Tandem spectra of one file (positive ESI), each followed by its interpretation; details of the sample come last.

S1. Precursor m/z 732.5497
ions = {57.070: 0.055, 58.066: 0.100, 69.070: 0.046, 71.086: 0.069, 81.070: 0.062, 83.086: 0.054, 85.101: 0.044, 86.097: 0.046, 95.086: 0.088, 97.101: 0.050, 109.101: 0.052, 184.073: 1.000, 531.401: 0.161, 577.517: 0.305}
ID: Level 3: PC 32:1 | C40H78NO8P | [M+H]+. tR 1372 s.
Annotated peaks: 57.070 C4H9+ | 58.066 C3H8N+ | 69.070 C5H9+ | 71.086 C5H11+ | 81.070 C6H9+ | 83.086 C6H11+ | 85.101 C6H13+ | 86.097 C5H12N+ | 95.086 C7H11+ | 97.101 C7H13+ | 109.101 C8H13+ | 184.073 C5H15NO4P+ | 577.517 C37H69O4+

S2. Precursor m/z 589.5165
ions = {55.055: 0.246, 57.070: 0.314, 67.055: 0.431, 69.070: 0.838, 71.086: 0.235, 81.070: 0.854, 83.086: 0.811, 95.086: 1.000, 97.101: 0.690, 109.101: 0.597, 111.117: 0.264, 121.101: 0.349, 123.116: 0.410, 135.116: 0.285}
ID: Ion formula C38H69O4+; adduct and structure open. Class: Glycerolipids. tR 1320 s.
Annotated peaks: 55.055 C4H7+ | 57.070 C4H9+ | 67.055 C5H7+ | 69.070 C5H9+ | 71.086 C5H11+ | 81.070 C6H9+ | 83.086 C6H11+ | 95.086 C7H11+ | 97.101 C7H13+ | 109.101 C8H13+ | 111.117 C8H15+ | 121.101 C9H13+ | 135.116 C10H15+

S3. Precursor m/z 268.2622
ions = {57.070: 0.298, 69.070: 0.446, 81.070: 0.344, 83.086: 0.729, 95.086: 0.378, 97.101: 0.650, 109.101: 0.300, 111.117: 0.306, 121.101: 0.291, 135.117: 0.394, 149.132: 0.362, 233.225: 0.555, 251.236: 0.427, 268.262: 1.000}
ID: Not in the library, but it fragments like FA 18:1 amide offset by -14.0157 = -CH2. Likely C17H33NO, observed as [M+H]+. Reads as one CH2 fewer (demethylated form or lower homolog). tR 1409 s.
Annotated peaks: 57.070 C4H9+ | 69.070 C5H9+ | 81.070 C6H9+ | 83.086 C6H11+ | 95.086 C7H11+ | 97.101 C7H13+ | 109.101 C8H13+ | 111.117 C8H15+ | 121.101 C9H13+ | 135.117 C10H15+ | 233.225 C17H29+ loss of H2O + NH3 | 251.236 C17H31O+ loss of NH3 | 268.262 precursor

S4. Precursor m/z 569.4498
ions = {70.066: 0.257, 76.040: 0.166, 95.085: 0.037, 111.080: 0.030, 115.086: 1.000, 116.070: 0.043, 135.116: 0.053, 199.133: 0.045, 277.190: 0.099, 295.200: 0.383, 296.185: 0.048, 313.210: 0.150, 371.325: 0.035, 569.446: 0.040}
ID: Ion C32H61N2O6+, likely [M+H]+ of C32H60N2O6; structure open. Class: Carboxylic acids and derivatives. tR 1308 s.
Annotated peaks: 70.066 C4H8N+ | 76.040 C2H6NO2+ | 115.086 C5H11N2O+ | 116.070 C5H10NO2+ | 135.116 C10H15+ | 199.133 C11H19O3+ | 277.190 C16H25N2O2+ | 295.200 C16H27N2O3+ | 296.185 C16H26NO4+ | 569.446 precursor

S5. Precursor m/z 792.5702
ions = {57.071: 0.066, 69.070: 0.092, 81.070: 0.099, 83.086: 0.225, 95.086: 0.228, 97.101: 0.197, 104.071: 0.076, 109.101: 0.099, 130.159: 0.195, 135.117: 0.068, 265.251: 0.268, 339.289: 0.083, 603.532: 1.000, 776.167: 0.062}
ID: Ion formula C42H83NO10P+; adduct and structure open. Class: Glycerophospholipids. tR 1305 s.
Annotated peaks: 57.071 C4H9+ | 69.070 C5H9+ | 81.070 C6H9+ | 83.086 C6H11+ | 95.086 C7H11+ | 97.101 C7H13+ | 109.101 C8H13+ | 135.117 C10H15+ | 265.251 C18H33O+ | 339.289 C21H39O3+ | 603.532 C39H71O4+

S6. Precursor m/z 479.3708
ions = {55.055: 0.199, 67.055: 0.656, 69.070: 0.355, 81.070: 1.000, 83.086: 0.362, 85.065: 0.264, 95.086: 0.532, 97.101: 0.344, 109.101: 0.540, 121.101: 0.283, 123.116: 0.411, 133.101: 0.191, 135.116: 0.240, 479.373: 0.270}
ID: Ion formula C29H51O5+; adduct and structure open. tR 1384 s.
Annotated peaks: 55.055 C4H7+ | 67.055 C5H7+ | 69.070 C5H9+ | 81.070 C6H9+ | 83.086 C6H11+ | 85.065 C5H9O+ | 95.086 C7H11+ | 97.101 C7H13+ | 109.101 C8H13+ | 121.101 C9H13+ | 133.101 C10H13+ | 135.116 C10H15+ | 479.373 precursor

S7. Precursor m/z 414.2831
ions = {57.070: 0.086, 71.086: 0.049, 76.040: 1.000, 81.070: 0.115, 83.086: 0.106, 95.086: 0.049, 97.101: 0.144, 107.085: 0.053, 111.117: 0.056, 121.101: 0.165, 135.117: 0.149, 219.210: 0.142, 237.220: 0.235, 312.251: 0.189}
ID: Ion C22H40NO6+, likely [M+H]+ of C22H39NO6; structure open. Class: Carboxylic acids and derivatives. tR 1435 s.
Annotated peaks: 57.070 C4H9+ | 71.086 C5H11+ | 76.040 C2H6NO2+ | 81.070 C6H9+ | 83.086 C6H11+ | 95.086 C7H11+ | 97.101 C7H13+ | 107.085 C8H11+ | 111.117 C8H15+ | 121.101 C9H13+ | 135.117 C10H15+ | 219.210 C16H27+ | 237.220 C16H29O+

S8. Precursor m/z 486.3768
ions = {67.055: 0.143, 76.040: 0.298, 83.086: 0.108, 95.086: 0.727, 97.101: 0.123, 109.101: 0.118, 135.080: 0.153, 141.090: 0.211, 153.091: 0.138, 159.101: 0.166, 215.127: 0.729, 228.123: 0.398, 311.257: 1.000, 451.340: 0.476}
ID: Ion formula C27H52NO6+; adduct and structure open. Class: Glycerolipids. tR 1416 s.
Annotated peaks: 67.055 C5H7+ | 83.086 C6H11+ | 95.086 C7H11+ | 97.101 C7H13+ | 109.101 C8H13+ | 135.080 C9H11O+ | 141.090 C8H13O2+ | 153.091 C9H13O2+ | 159.101 C8H15O3+ | 215.127 C11H19O4+ | 228.123 C11H18NO4+ | 311.257 C19H35O3+ | 451.340 C27H47O5+ loss of H2O + NH3

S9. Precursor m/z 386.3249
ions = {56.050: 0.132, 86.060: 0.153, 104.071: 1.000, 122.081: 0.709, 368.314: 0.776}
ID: Ion formula C22H44NO4+; adduct and structure open. Class: Fatty Acyls. tR 1380 s.
Annotated peaks: 56.050 C3H6N+ | 86.060 C4H8NO+ | 104.071 C4H10NO2+ | 122.081 C4H12NO3+ | 368.314 C22H42NO3+ loss of H2O

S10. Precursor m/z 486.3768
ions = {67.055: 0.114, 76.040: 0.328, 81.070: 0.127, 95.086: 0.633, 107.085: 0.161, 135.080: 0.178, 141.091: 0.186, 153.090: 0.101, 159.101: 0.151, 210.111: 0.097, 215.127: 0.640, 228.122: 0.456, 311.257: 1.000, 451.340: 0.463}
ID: Ion formula C27H52NO6+; adduct and structure open. Class: Glycerolipids. tR 1438 s.
Annotated peaks: 67.055 C5H7+ | 81.070 C6H9+ | 95.086 C7H11+ | 107.085 C8H11+ | 135.080 C9H11O+ | 141.091 C8H13O2+ | 153.090 C9H13O2+ | 159.101 C8H15O3+ | 210.111 C11H16NO3+ | 215.127 C11H19O4+ | 228.122 C11H18NO4+ | 311.257 C19H35O3+ | 451.340 C27H47O5+ loss of H2O + NH3

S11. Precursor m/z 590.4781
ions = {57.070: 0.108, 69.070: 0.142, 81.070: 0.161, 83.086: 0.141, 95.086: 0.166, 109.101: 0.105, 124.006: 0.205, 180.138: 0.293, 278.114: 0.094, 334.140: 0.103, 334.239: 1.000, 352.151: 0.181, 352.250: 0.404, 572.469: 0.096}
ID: Ion C33H68NO5S+, likely [M+H]+ of C33H67NO5S; structure open. Class: Fatty Acyls. tR 1459 s.
Candidates for C33H67NO5S [M+H]+, with the chance of each: 2-(hexadecanoylamino)-3-hydroxyheptadecane-1-sulfonic acid, CCCCCCCCCCCCCCCC(=O)NC(CS(=O)(=O)O)C(O)CCCCCCCCCCCCCC 0.13 | CC(C)CCCCCCCCCCCCC(=O)NC(CS(=O)(=O)O)C(O)CCCCCCCCCCCC(C)C (in silico) 0.03 | none of these 0.84
Annotated peaks: 57.070 C4H9+ | 69.070 C5H9+ | 81.070 C6H9+ | 83.086 C6H11+ | 95.086 C7H11+ | 109.101 C8H13+ | 124.006 C2H6NO3S+ | 180.138 C11H18NO+ | 334.239 C17H36NO3S+ | 352.250 C17H38NO4S+ | 572.469 C33H66NO4S+ loss of H2O

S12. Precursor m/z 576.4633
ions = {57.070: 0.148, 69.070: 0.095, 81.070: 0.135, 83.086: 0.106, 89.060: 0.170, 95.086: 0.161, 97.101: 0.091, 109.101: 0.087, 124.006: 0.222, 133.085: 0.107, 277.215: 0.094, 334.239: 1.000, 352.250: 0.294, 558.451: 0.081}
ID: Ion C32H66NO5S+, likely [M+H]+ of C32H65NO5S; structure open. Class: Fatty Acyls. tR 1327 s.
Annotated peaks: 57.070 C4H9+ | 69.070 C5H9+ | 81.070 C6H9+ | 83.086 C6H11+ | 95.086 C7H11+ | 97.101 C7H13+ | 109.101 C8H13+ | 124.006 C2H6NO3S+ | 277.215 C18H29O2+ | 334.239 C17H36NO3S+ | 352.250 C17H38NO4S+

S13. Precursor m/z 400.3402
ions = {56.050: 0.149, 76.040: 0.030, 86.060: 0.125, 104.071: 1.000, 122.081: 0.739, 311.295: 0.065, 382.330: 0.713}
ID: Ion formula C23H46NO4+; adduct and structure open. tR 1453 s.
Annotated peaks: 56.050 C3H6N+ | 86.060 C4H8NO+ | 104.071 C4H10NO2+ | 122.081 C4H12NO3+ | 311.295 C20H39O2+ loss of C3H7NO2 | 382.330 C23H44NO3+ loss of H2O

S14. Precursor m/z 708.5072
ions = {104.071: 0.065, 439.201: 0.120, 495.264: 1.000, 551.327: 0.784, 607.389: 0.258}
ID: Not annotated. tR 1443 s.

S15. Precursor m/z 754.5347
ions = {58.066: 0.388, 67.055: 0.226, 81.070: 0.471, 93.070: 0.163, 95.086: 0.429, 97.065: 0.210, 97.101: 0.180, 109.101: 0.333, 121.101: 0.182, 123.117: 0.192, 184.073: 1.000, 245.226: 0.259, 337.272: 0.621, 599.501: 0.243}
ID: Fragments are those of a phosphatidylcholine. Mass fits PC 34:4, C42H76NO8P, as [M+H]+. tR 1415 s.
Annotated peaks: 58.066 C3H8N+ | 67.055 C5H7+ | 81.070 C6H9+ | 93.070 C7H9+ | 95.086 C7H11+ | 97.065 C6H9O+ | 97.101 C7H13+ | 109.101 C8H13+ | 121.101 C9H13+ | 184.073 C5H15NO4P+ | 245.226 C18H29+ | 337.272 C21H37O3+ | 599.501 C39H67O4+

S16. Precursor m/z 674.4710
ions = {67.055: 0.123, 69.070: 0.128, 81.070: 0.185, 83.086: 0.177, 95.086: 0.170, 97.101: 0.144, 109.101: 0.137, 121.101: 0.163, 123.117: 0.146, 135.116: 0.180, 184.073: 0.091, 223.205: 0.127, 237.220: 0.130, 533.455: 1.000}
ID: Ion formula C36H69NO8P+; adduct and structure open. Class: Glycerophospholipids. tR 1291 s.
Annotated peaks: 67.055 C5H7+ | 69.070 C5H9+ | 81.070 C6H9+ | 83.086 C6H11+ | 95.086 C7H11+ | 97.101 C7H13+ | 109.101 C8H13+ | 121.101 C9H13+ | 135.116 C10H15+ | 184.073 C5H15NO4P+ | 223.205 C15H27O+ | 237.220 C16H29O+ | 533.455 C34H61O4+

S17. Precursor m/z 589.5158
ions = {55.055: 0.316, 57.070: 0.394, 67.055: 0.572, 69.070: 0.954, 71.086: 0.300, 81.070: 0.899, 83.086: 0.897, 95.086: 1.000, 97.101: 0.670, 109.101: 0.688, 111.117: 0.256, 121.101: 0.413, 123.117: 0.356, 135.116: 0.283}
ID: Ion formula C38H69O4+; adduct and structure open. Class: Glycerolipids. tR 1297 s.
Annotated peaks: 55.055 C4H7+ | 57.070 C4H9+ | 67.055 C5H7+ | 69.070 C5H9+ | 71.086 C5H11+ | 81.070 C6H9+ | 83.086 C6H11+ | 95.086 C7H11+ | 97.101 C7H13+ | 109.101 C8H13+ | 111.117 C8H15+ | 121.101 C9H13+ | 135.116 C10H15+

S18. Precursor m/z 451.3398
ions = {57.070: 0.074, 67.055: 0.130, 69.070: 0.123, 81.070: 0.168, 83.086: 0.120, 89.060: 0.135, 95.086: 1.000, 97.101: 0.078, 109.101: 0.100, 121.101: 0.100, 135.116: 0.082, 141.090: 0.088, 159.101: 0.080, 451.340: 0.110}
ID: Ion formula C27H47O5+; adduct and structure open. Possibly formed in the source. tR 1363 s.
Annotated peaks: 57.070 C4H9+ | 67.055 C5H7+ | 69.070 C5H9+ | 81.070 C6H9+ | 83.086 C6H11+ | 95.086 C7H11+ | 97.101 C7H13+ | 109.101 C8H13+ | 121.101 C9H13+ | 135.116 C10H15+ | 141.090 C8H13O2+ | 159.101 C8H15O3+ | 451.340 precursor

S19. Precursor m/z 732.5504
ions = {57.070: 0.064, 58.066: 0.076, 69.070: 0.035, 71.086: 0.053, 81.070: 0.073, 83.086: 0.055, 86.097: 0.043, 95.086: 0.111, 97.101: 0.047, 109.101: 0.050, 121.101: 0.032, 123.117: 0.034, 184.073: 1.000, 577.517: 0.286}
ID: Fragments are those of a phosphatidylcholine. Mass fits PC 32:1, C40H78NO8P, as [M+H]+. Sum composition; the individual chains are not resolved. tR 1341 s.
Annotated peaks: 57.070 C4H9+ | 58.066 C3H8N+ | 71.086 C5H11+ | 81.070 C6H9+ | 83.086 C6H11+ | 86.097 C5H12N+ | 95.086 C7H11+ | 97.101 C7H13+ | 109.101 C8H13+ | 184.073 C5H15NO4P+ | 577.517 C37H69O4+

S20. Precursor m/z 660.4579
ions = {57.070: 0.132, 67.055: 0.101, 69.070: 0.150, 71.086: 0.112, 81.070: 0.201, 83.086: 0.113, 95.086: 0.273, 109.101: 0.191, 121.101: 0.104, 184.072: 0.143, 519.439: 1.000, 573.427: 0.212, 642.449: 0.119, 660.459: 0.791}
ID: Ion formula C35H67NO8P+; adduct and structure open. Class: Glycerophospholipids. tR 1298 s.
Annotated peaks: 57.070 C4H9+ | 67.055 C5H7+ | 69.070 C5H9+ | 71.086 C5H11+ | 81.070 C6H9+ | 83.086 C6H11+ | 95.086 C7H11+ | 109.101 C8H13+ | 121.101 C9H13+ | 184.072 C5H15NO4P+ | 519.439 C33H59O4+ | 573.427 C32H62O6P+ loss of C3H5NO2 | 642.449 C35H65NO7P+ loss of H2O | 660.459 precursor

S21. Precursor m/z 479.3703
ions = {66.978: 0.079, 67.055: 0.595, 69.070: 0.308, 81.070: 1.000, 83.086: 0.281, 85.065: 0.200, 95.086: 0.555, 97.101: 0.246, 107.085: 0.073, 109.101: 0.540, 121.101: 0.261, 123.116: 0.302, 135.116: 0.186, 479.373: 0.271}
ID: Ion formula C29H51O5+; adduct and structure open. tR 1339 s.
Annotated peaks: 67.055 C5H7+ | 69.070 C5H9+ | 81.070 C6H9+ | 83.086 C6H11+ | 85.065 C5H9O+ | 95.086 C7H11+ | 97.101 C7H13+ | 107.085 C8H11+ | 109.101 C8H13+ | 121.101 C9H13+ | 135.116 C10H15+ | 479.373 precursor

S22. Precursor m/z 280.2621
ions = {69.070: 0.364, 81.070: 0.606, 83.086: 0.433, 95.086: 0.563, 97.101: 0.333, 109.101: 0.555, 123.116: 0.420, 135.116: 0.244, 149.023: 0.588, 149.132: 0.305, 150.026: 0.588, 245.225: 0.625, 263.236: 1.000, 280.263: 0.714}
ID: Ion formula C18H34NO+; adduct and structure open. Possibly formed in the source. tR 1412 s.
Annotated peaks: 69.070 C5H9+ | 81.070 C6H9+ | 83.086 C6H11+ | 95.086 C7H11+ | 97.101 C7H13+ | 109.101 C8H13+ | 135.116 C10H15+ | 149.132 C11H17+ | 245.225 C18H29+ loss of H2O + NH3 | 263.236 C18H31O+ loss of NH3 | 280.263 precursor

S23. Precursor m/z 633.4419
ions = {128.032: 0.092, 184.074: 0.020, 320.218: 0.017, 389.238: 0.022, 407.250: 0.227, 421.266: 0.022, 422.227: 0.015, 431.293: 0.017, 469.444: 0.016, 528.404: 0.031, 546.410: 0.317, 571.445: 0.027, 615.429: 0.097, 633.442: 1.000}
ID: Ion C34H62N2NaO7+, likely [M+Na]+ of C34H62N2O7; structure open. Class: Carboxylic acids and derivatives. tR 1327 s.
Candidates for C34H62N2O7 [M+Na]+, with the chance of each: CCCCC=CCCCCCCCC(=O)OC(CCCCCCC)CCCCCCC(=O)NCC(=O)NC(CO)C(=O)O 0.43 | CC(C)CCCCCCC=CCCC(=O)OC(CCCCCCCCCC(C)C)CC(=O)NCC(=O)NC(CO)C(=O)O (in silico) 0.03 | none of these 0.54
Annotated peaks: 128.032 C3H7NNaO3+ | 184.074 C10H11NNaO+ | 320.218 C17H31NNaO3+ | 407.250 C20H36N2NaO5+ | 421.266 C21H38N2NaO5+ | 546.410 C31H57NNaO5+ loss of C3H5NO2 | 571.445 C33H60N2NaO4+ loss of CH2O3 | 633.442 precursor

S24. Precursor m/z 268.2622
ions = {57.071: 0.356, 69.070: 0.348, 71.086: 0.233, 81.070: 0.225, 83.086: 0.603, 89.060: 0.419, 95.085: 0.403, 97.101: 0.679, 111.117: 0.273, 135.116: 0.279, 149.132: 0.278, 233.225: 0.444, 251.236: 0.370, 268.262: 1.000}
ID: Ion formula C17H34NO+; adduct and structure open. Class: Fatty Acyls. tR 1429 s.
Annotated peaks: 57.071 C4H9+ | 69.070 C5H9+ | 71.086 C5H11+ | 81.070 C6H9+ | 83.086 C6H11+ | 95.085 C7H11+ | 97.101 C7H13+ | 111.117 C8H15+ | 135.116 C10H15+ | 251.236 C17H31O+ loss of NH3 | 268.262 precursor

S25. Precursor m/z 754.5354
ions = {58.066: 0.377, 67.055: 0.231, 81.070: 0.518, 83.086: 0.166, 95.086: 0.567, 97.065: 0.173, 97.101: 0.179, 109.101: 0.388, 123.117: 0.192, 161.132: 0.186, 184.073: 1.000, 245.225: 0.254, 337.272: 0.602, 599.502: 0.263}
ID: Level 3: PC 34:4 | C42H76NO8P | [M+H]+. tR 1378 s.
Annotated peaks: 58.066 C3H8N+ | 67.055 C5H7+ | 81.070 C6H9+ | 83.086 C6H11+ | 95.086 C7H11+ | 97.065 C6H9O+ | 97.101 C7H13+ | 109.101 C8H13+ | 161.132 C12H17+ | 184.073 C5H15NO4P+ | 337.272 C21H37O3+ | 599.502 C39H67O4+

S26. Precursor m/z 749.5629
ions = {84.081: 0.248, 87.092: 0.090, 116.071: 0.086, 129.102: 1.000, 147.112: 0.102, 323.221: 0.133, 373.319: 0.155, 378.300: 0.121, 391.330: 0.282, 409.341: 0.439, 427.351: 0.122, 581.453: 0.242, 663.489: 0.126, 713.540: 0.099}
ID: Ion C43H77N2O8+; neutral C43H76N2O8, RDBE 7; structure open. tR 1442 s.
Annotated peaks: 84.081 C5H10N+ | 87.092 C4H11N2+ | 116.071 C5H10NO2+ | 129.102 C6H13N2O+ | 147.112 C6H15N2O2+ | 323.221 C19H31O4+ | 378.300 C23H40NO3+ | 391.330 C24H43N2O2+ | 409.341 C24H45N2O3+ | 427.351 C24H47N2O4+ | 581.453 C33H61N2O6+

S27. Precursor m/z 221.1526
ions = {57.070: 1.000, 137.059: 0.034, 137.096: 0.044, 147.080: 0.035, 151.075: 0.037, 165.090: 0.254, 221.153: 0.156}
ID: Ion formula C14H21O2+; adduct and structure open. tR 1287 s.
Annotated peaks: 57.070 C4H9+ | 137.096 C9H13O+ loss of C5H8O | 165.090 C10H13O2+ loss of C4H8 | 221.153 precursor

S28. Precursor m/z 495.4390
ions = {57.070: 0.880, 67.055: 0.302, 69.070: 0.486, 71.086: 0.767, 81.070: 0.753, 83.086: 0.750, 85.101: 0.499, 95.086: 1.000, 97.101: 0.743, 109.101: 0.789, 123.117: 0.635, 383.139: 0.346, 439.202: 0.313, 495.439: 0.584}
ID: Ion C31H59O4+, likely [M+H-H2O]+ of C31H60O5; structure open. Class: Glycerolipids. tR 1409 s.
Annotated peaks: 57.070 C4H9+ | 67.055 C5H7+ | 69.070 C5H9+ | 71.086 C5H11+ | 81.070 C6H9+ | 83.086 C6H11+ | 85.101 C6H13+ | 95.086 C7H11+ | 97.101 C7H13+ | 109.101 C8H13+ | 495.439 precursor

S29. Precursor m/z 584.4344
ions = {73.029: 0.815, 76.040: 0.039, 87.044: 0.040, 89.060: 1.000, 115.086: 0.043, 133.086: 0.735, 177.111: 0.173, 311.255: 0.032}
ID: Ion formula C29H62NO10+; adduct and structure open. tR 1413 s.
Annotated peaks: 73.029 C3H5O2+ | 89.060 C4H9O2+ | 133.086 C6H13O3+ | 177.111 C8H17O4+

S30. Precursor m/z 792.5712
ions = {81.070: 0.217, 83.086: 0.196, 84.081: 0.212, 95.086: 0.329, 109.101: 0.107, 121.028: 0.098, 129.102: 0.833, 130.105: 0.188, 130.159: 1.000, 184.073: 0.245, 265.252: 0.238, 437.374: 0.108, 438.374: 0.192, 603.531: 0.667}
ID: Ion formula C42H83NO10P+; adduct and structure open. Class: Glycerophospholipids. tR 1398 s.
Annotated peaks: 81.070 C6H9+ | 83.086 C6H11+ | 95.086 C7H11+ | 109.101 C8H13+ | 121.028 C7H5O2+ | 184.073 C5H15NO4P+ | 265.252 C18H33O+ | 437.374 C24H54O4P+

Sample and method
Organism or sample type: Roseibacterium elongatum
Acquired on: Q Exactive Plus
Study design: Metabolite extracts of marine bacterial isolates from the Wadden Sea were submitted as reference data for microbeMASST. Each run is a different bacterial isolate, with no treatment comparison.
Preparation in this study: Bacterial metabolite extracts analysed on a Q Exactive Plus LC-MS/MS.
Setting: Wadden Sea isolate
Material: bacterial metabolite extract
Data set: microbeMASST submission MPI Bremen
Tags: Bacteria, Metabolite extract
